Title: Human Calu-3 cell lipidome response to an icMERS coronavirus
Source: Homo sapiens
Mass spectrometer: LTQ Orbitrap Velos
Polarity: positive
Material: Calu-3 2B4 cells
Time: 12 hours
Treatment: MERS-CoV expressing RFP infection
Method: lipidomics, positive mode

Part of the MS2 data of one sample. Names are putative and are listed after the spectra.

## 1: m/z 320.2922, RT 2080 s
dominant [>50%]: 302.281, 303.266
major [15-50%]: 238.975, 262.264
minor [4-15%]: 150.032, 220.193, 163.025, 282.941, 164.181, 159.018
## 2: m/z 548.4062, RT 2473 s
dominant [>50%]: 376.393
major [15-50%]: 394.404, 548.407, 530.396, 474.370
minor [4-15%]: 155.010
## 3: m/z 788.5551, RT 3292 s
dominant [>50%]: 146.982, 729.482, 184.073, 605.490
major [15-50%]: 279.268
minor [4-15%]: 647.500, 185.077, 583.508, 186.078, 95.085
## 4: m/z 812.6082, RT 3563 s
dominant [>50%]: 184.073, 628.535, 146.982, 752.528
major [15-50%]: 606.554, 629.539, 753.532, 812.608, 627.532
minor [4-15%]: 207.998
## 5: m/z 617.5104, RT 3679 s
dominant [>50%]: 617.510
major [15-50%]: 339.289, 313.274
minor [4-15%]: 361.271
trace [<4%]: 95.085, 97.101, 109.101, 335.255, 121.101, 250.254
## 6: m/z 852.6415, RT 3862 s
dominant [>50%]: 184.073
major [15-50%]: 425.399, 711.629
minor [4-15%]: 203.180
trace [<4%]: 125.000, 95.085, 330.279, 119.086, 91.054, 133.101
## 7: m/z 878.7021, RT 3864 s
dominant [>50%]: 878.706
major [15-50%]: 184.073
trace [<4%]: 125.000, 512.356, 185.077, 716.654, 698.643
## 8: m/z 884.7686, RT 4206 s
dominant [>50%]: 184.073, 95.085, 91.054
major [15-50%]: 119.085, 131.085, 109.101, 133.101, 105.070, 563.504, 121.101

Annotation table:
1 (320.2922): Composition C19H39NNaO+; not identified further. Another ion of the same compound would help confirm this.
Fragment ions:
- 302.281 C19H37NNa+ (loss of H2O)
- 303.266 C19H36NaO+ (loss of NH3)
2 (548.4062): Best formula C29H58NO6P as [M+H]+; not identified further.
Fragment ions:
- 155.010 C3H8O5P+
- 376.393 C26H50N+
- 394.404 C26H52NO+
- 474.370 C26H53NO4P+ (loss of C3H6O2)
- 530.396 C29H57NO5P+ (loss of H2O)
- 548.407 C29H59NO6P+ (precursor)
3 (788.5551): [M+Na]+ of PC O-36:5, C44H80NO7P.
Fragment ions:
- 95.085 C7H11+
- 146.982 C2H5NaO4P+
- 279.268 C19H35O+
- 729.482 C41H71NaO7P+ (loss of C3H9N)
4 (812.6082): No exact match. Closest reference: PC 36:1 ([M+Na]+ 810.5983), shifted by +2.0157 (+H2). (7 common, 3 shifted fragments) Likely C44H88NO8P, observed as [M+Na]+. The scaffold is a hypothesis.
Fragment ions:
- 146.982 C2H5NaO4P+
- 812.608 C44H88NNaO8P+ (precursor)
5 (617.5104): Ion formula probably C37H70NaO5+.
Fragment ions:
- 95.085 C7H11+
- 97.101 C7H13+
- 109.101 C8H13+
- 121.101 C9H13+
- 313.274 C19H37O3+
- 335.255 C19H36NaO3+
- 339.289 C21H39O3+
- 361.271 C21H38NaO3+
- 617.510 C37H70NaO5+ (precursor)
6 (852.6415): Formula only (level 4): ion C49H91NO8P+; adduct uncertain.
Fragment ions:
- 184.073 C5H15NO4P+
- 203.180 C15H23+
- 425.399 C27H53O3+
- 711.629 C47H83O4+
7 (878.7021): Level 3: PC O-44:5 | C52H96NO7P | [M+H]+. Only the total of carbons and double bonds is known.
Fragment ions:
- 125.000 C2H6O4P+
- 184.073 C5H15NO4P+
- 878.706 C52H97NO7P+ (precursor)
8 (884.7686): TG 53:5, C56H98O6, [M+NH4]+ (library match). Sum composition; the individual chains are not resolved. (triacylglycerol).
Fragment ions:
- 91.054 C7H7+
- 95.085 C7H11+
- 105.070 C8H9+
- 109.101 C8H13+
- 119.085 C9H11+
- 121.101 C9H13+
- 131.085 C10H11+
- 133.101 C10H13+
- 184.073 C9H12O4+•
- 563.504 C36H67O4+
